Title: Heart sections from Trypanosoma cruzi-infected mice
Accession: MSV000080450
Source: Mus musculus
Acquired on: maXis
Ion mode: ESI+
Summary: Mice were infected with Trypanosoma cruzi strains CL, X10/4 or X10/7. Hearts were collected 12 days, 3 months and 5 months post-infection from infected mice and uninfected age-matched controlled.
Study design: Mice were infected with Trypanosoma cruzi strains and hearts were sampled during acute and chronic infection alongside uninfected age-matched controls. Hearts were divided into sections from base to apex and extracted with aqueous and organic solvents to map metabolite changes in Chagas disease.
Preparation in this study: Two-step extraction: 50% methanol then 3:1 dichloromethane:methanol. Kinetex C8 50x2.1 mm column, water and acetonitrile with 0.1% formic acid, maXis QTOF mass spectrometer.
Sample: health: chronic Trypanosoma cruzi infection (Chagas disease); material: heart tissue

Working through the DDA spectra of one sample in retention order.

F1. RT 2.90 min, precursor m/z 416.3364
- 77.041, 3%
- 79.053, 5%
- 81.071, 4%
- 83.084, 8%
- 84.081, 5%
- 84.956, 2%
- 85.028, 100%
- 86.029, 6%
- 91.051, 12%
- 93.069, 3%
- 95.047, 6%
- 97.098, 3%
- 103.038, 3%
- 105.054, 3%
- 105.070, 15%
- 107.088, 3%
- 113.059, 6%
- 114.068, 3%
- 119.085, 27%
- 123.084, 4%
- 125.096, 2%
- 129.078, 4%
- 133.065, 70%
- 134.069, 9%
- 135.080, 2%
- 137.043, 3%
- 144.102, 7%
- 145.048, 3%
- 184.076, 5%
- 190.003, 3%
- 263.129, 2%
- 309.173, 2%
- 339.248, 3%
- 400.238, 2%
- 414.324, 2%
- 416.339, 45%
CAR 16:0;O, C23H45NO5, [M+H]+; acylcarnitine by its class-specific fragments.
Annotated peaks: 79.053: C6H7+ | 83.084: C6H11+ | 84.081: C5H10N+ | 85.028: C4H5O2+ | 95.047: C6H7O+ | 105.070: C8H9+ | 113.059: C6H9O2+ | 119.085: C9H11+ | 133.065: C9H9O+ | 144.102: C7H14NO2+ | 416.339: C23H46NO5+ (precursor)

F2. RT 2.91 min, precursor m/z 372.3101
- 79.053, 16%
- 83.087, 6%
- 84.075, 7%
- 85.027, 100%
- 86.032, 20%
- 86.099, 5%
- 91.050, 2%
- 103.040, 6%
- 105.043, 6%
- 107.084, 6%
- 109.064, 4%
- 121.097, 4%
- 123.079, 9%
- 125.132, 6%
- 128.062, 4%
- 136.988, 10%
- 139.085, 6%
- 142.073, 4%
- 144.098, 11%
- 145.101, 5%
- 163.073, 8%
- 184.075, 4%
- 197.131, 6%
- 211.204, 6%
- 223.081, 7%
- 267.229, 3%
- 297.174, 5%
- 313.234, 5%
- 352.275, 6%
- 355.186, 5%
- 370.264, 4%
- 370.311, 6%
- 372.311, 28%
The ion is C21H42NO4+. Class: Fatty Acyls. Confidence 0.98.
Annotated peaks: 79.053: C6H7+ | 83.087: C6H11+ | 85.027: C4H5O2+ | 103.040: C4H7O3+ | 107.084: C8H11+ | 123.079: C8H11O+ | 125.132: C9H17+ | 163.073: C10H11O2+ | 197.131: C15H17+ (loss of C6H25NO4) | 211.204: C14H27O+ (loss of C7H15NO3) | 313.234: C18H33O4+ (loss of C3H9N) | 372.311: C21H42NO4+ (precursor)

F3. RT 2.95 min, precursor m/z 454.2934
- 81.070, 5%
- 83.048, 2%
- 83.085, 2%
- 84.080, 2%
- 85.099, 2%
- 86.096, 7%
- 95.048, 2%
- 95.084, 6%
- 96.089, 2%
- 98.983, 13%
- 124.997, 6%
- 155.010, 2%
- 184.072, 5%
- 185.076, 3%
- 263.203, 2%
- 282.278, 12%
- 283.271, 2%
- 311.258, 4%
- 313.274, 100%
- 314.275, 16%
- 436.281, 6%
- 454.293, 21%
The ion is C21H45NO7P+. Class: Glycerophospholipids. Confidence 1.00.
Annotated peaks: 81.070: C6H9+ | 86.096: C5H12N+ | 95.084: C7H11+ | 98.983: H4O4P+ | 282.278: C18H36NO+ (loss of C3H9O6P) | 311.258: C19H35O3+ (loss of C2H10NO4P) | 313.274: C19H37O3+ (loss of C2H8NO4P) | 436.281: C21H43NO6P+ (loss of H2O) | 454.293: C21H45NO7P+ (precursor)

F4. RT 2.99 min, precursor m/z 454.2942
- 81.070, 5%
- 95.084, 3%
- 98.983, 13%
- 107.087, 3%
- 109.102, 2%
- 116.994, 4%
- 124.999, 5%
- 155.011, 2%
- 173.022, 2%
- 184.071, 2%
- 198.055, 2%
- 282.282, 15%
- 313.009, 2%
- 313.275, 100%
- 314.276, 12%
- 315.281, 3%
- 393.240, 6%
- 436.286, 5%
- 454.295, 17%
Fragments are those of a lysophosphatidylethanolamine. Mass fits LPE 16:0, C21H44NO7P, as [M+H]+.
Annotated peaks: 81.070: C6H9+ | 98.983: H4O4P+ | 313.275: C19H37O3+ (loss of C2H8NO4P) | 393.240: C19H38O6P+ (loss of C2H7NO) | 454.295: C21H45NO7P+ (precursor)

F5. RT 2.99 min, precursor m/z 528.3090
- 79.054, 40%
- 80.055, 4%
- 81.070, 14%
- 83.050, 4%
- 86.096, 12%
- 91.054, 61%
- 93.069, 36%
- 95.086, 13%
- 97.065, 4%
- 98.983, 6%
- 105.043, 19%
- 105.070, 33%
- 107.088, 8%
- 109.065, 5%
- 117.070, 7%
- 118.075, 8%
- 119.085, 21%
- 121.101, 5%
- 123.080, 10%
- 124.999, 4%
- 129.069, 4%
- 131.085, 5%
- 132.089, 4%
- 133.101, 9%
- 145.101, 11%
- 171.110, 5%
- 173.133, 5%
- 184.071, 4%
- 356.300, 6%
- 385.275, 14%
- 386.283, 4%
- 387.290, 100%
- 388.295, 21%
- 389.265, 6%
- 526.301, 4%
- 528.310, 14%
lysophosphatidylethanolamine; LPE 22:5; C27H46NO7P; [M+H]+.
Annotated peaks: 79.054: C6H7+ | 81.070: C6H9+ | 83.050: C5H7O+ | 91.054: C7H7+ | 93.069: C7H9+ | 95.086: C7H11+ | 98.983: H4O4P+ | 105.070: C8H9+ | 109.065: C7H9O+ | 117.070: C9H9+ | 119.085: C9H11+ | 121.101: C9H13+ | 123.080: C8H11O+ | 131.085: C10H11+ | 133.101: C10H13+ | 145.101: C11H13+ | 173.133: C13H17+ | 385.275: C25H37O3+ (loss of C2H10NO4P) | 386.283: C21H41NO3P+ (loss of C6H6O4) | 387.290: C25H39O3+ (loss of C2H8NO4P) | 389.265: C24H37O4+ (loss of C3H10NO3P) | 528.310: C27H47NO7P+ (precursor)

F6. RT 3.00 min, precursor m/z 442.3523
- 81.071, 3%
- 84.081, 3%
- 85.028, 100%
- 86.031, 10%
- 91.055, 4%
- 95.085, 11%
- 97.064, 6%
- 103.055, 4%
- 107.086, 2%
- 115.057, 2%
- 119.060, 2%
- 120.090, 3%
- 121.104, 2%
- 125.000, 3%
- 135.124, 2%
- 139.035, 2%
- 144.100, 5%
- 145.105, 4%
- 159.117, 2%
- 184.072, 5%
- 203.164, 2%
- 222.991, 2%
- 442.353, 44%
CAR 18:1;O, C25H47NO5, [M+H]+; acylcarnitine by its class-specific fragments.
Annotated peaks: 85.028: C4H5O2+ | 95.085: C7H11+ | 97.064: C6H9O+ | 144.100: C7H14NO2+ | 442.353: C25H48NO5+ (precursor)

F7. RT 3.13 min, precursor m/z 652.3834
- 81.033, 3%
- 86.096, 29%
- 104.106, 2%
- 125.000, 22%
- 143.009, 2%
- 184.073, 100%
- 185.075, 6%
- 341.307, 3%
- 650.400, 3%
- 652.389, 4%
Tentative composition C31H59NO11P+.
Annotated peaks: 86.096: C5H12N+

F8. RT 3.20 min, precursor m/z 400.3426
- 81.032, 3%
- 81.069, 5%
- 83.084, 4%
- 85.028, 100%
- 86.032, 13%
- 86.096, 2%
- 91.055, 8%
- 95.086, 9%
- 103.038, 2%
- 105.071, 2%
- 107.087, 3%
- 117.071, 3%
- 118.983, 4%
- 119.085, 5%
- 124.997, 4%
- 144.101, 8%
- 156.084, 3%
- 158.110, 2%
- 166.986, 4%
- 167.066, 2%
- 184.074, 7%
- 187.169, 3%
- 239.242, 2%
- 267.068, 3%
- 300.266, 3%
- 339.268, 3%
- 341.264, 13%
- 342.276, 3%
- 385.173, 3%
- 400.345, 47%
Lipid: CAR 16:0 (C23H45NO4, [M+H]+).
Annotated peaks: 81.069: C6H9+ | 85.028: C4H5O2+ | 91.055: C7H7+ | 95.086: C7H11+ | 119.085: C9H11+ | 144.101: C7H14NO2+ | 341.264: C20H37O4+ (loss of C3H9N)

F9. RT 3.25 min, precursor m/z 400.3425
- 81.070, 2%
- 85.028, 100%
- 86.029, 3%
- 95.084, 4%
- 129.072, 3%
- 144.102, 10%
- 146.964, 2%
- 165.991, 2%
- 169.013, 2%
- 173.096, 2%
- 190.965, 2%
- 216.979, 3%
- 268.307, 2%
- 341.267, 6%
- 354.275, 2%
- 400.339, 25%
Level 3: CAR 16:0 | C23H45NO4 | [M+H]+. Branching and the place of the chain on the backbone are not determined.
Annotated peaks: 85.028: C4H5O2+ | 144.102: C7H14NO2+ | 341.267: C20H37O4+ (loss of C3H9N) | 400.339: C23H46NO4+ (precursor)

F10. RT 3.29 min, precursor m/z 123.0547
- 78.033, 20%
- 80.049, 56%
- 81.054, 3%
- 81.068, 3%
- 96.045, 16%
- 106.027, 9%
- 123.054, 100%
Best structure, with high confidence: Nicotinamide, NC(=O)c1cccnc1 (C6H6N2O, [M+H]+). Class: Pyridines and derivatives. Confidence 0.90.
Possible structures for C6H6N2O [M+H]+ (probability): Nicotinamide, NC(=O)c1cccnc1: 90% | none of these: 10%
Annotated peaks: 78.033: C5H4N+ (loss of CH3NO) | 80.049: C5H6N+ (loss of HNCO) | 96.045: C5H6NO+ (loss of HCN) | 106.027: C6H4NO+ (loss of NH3) | 123.054: C6H7N2O+ (precursor)

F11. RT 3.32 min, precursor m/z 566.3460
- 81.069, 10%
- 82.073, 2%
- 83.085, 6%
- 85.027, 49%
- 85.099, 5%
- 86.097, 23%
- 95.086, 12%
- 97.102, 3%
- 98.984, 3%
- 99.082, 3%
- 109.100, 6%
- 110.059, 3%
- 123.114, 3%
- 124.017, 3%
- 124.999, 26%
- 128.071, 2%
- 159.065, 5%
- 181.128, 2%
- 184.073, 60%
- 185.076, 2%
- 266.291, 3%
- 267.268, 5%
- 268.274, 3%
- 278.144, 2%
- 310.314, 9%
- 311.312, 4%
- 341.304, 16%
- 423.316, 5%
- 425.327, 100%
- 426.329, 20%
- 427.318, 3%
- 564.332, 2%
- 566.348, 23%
The ion is C27H53NO9P+. Class: Glycerophospholipids. Confidence 0.95.
Annotated peaks: 81.069: C6H9+ | 83.085: C6H11+ | 85.027: C4H5O2+ | 85.099: C6H13+ | 86.097: C5H12N+ | 95.086: C7H11+ | 109.100: C8H13+ | 159.065: C7H11O4+ | 267.268: C18H35O+ | 341.304: C21H41O3+ | 425.327: C25H45O5+ (loss of C2H8NO4P) | 566.348: C27H53NO9P+ (precursor)

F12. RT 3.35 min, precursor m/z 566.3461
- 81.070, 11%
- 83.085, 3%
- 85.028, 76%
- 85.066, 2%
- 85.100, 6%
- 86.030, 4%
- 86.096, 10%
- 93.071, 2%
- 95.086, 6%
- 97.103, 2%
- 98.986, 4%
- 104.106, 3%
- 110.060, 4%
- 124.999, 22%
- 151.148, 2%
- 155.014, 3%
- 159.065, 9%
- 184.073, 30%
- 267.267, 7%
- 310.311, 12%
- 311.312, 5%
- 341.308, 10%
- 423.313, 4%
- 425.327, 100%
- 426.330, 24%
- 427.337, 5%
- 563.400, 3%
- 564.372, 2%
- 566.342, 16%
The ion is C27H53NO9P+. Class: Glycerophospholipids. Confidence 0.95.
Annotated peaks: 81.070: C6H9+ | 85.028: C4H5O2+ | 85.100: C6H13+ | 86.096: C5H12N+ | 95.086: C7H11+ | 110.060: C6H8NO+ | 159.065: C7H11O4+ | 267.267: C18H35O+ | 310.311: C20H40NO+ | 425.327: C25H45O5+ (loss of C2H8NO4P) | 427.337: C25H47O5+ (loss of C2H6NO4P) | 566.342: C27H53NO9P+ (precursor)

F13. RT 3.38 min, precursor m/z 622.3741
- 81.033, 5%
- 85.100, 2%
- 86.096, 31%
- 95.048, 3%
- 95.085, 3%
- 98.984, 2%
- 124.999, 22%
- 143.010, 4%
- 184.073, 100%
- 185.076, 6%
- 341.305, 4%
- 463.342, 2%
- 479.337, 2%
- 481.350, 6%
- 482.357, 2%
The ion is C30H57NO10P+. Class: Glycerophospholipids. Confidence 0.97.
Annotated peaks: 81.033: C5H5O+ | 86.096: C5H12N+ | 143.010: C2H8O5P+ | 481.350: C28H49O6+ (loss of C2H8NO4P)

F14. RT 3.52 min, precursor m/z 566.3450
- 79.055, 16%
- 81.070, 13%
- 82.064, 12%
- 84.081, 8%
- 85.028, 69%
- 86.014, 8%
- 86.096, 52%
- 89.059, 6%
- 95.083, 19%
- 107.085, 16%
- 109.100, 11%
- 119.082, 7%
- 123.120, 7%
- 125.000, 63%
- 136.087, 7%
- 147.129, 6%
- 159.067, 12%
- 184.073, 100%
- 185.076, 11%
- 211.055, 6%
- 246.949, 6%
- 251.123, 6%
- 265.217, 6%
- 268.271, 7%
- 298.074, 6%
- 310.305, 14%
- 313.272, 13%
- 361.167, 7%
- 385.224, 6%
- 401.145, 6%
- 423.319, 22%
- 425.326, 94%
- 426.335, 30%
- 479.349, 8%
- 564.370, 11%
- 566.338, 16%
The ion is C27H53NO9P+. Class: Glycerophospholipids. Confidence 0.95.
Annotated peaks: 79.055: C6H7+ | 81.070: C6H9+ | 82.064: C5H8N+ | 84.081: C5H10N+ | 85.028: C4H5O2+ | 86.096: C5H12N+ | 89.059: C4H9O2+ | 95.083: C7H11+ | 107.085: C8H11+ | 109.100: C8H13+ | 265.217: C17H29O2+ | 313.272: C19H37O3+ | 423.319: C22H48O5P+ (loss of C5H5NO4) | 425.326: C25H45O5+ (loss of C2H8NO4P) | 426.335: C21H49NO5P+ (loss of C6H4O4) | 479.349: C25H52O6P+ (loss of C2HNO3) | 566.338: C27H53NO9P+ (precursor)

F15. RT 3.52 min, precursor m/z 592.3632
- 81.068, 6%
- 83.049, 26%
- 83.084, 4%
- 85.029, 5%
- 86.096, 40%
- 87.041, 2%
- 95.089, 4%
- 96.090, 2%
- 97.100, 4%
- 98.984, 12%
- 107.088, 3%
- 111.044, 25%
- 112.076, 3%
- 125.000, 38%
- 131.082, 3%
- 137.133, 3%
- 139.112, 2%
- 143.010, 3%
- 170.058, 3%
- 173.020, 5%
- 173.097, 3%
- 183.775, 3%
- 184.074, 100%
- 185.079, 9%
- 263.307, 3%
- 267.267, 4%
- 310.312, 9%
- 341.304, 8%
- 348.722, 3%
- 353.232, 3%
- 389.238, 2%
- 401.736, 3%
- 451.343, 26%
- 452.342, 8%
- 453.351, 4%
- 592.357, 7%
The ion is C29H55NO9P+. Class: Glycerophospholipids. Confidence 0.93.
Annotated peaks: 81.068: C6H9+ | 83.049: C5H7O+ | 83.084: C6H11+ | 85.029: C4H5O2+ | 86.096: C5H12N+ | 98.984: H4O4P+ | 111.044: C6H7O2+ | 173.020: C3H10O6P+ | 267.267: C18H35O+ | 341.304: C21H41O3+ | 451.343: C27H47O5+ (loss of C2H8NO4P) | 452.342: C23H51NO5P+ (loss of C6H4O4) | 592.357: C29H55NO9P+ (precursor)

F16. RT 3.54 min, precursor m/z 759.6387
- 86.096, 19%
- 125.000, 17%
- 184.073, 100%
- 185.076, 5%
Fragments are those of a sphingomyelin. Mass fits SM 38:1;O2, C43H87N2O6P, as [M+H]+.
Annotated peaks: 86.096: C5H12N+

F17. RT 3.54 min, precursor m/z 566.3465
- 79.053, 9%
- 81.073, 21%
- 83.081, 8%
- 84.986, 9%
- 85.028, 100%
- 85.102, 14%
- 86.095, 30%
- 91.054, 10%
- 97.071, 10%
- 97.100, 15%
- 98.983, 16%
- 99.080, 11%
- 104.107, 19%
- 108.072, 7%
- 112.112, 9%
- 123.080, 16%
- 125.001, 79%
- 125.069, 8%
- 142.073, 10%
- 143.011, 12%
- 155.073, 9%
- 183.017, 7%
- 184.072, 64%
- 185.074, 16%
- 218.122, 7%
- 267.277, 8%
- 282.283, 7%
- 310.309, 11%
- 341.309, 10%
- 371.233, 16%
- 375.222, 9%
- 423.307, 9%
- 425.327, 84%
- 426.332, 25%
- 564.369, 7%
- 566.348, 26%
The ion is C27H53NO9P+. Class: Glycerophospholipids. Confidence 0.95.
Annotated peaks: 79.053: C6H7+ | 85.028: C4H5O2+ | 85.102: C6H13+ | 86.095: C5H12N+ | 91.054: C7H7+ | 97.100: C7H13+ | 98.983: H4O4P+ | 99.080: C6H11O+ | 104.107: C5H14NO+ | 112.112: C7H14N+ | 123.080: C8H11O+ | 310.309: C20H40NO+ | 371.233: C20H36O4P+ (loss of C7H17NO5) | 423.307: C25H43O5+ (loss of C2H10NO4P) | 425.327: C25H45O5+ (loss of C2H8NO4P)

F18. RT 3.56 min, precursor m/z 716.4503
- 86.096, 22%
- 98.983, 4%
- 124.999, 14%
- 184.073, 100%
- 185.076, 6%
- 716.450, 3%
The ion is C35H68NNaO10P+. This ion alone may not settle the call. Confidence 0.91.
Annotated peaks: 86.096: C5H12N+ | 716.450: C35H68NNaO10P+ (precursor)
